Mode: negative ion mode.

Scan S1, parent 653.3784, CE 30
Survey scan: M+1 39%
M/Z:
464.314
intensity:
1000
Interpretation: Not annotated. Observed at 110 s.

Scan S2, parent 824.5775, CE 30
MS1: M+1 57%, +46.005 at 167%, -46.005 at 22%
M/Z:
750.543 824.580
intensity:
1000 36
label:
[C43H77NO7P- (loss of C3H6O2)] [C46H83NO9P- precursor]
Interpretation: The ion is C46H83NO9P-. Class: Glycerophospholipids. Confidence 0.99. Observed at 110 s.

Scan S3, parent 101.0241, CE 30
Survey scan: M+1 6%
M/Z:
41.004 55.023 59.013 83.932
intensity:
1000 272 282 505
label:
[C2HO- (loss of C2H4O2)] - [C2H3O2- (loss of C2H2O)] -
Interpretation: The ion is C4H5O3-. Possibly formed in the source. Confidence 1.00. Observed at 107 s.

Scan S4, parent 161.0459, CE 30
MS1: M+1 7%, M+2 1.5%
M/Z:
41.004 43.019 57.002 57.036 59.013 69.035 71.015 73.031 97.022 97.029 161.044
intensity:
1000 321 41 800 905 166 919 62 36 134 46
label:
[C2HO-] [C2H3O-] - [C3H5O-] [C2H3O2-] [C4H5O- (loss of C2H4O4)] [C3H3O2- (loss of C3H6O3)] [C3H5O2- (loss of C3H4O3)] - - [C6H9O5- precursor]
Interpretation: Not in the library, but it fragments like 2,3,4,5-tetrahydroxy-6-oxohexanoic acid (O=CC(O)C(O)C(O)C(O)C(=O)O) offset by -31.9898 = -O2. 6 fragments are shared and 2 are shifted. So [M-H]- of C6H10O5. The link is tentative. Observed at 109 s.

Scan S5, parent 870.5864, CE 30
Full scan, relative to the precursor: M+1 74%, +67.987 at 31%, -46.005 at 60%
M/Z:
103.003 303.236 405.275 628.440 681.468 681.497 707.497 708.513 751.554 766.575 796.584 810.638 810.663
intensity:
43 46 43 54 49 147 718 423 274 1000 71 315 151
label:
[C3H3O4-] - - - [C35H70O10P-] - - - [C40H80O10P-] [C44H81NO7P-] [C45H83NO8P- (loss of C2H2O3)] - -
Interpretation: The ion is C47H85NO11P-. Another ion of the same compound would help confirm this. Confidence 0.94. Observed at 110 s.

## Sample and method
Mass spectrometer: ABI Sciex 6600 TripleTOF
This injection: method: HILIC, negative mode; run type: pooled QC; chromatography: HILIC; ACQUITY UPLC BEH Amide (100 x 2.1mm,1.7um); sample source: holobiont; material: Holobiont
Data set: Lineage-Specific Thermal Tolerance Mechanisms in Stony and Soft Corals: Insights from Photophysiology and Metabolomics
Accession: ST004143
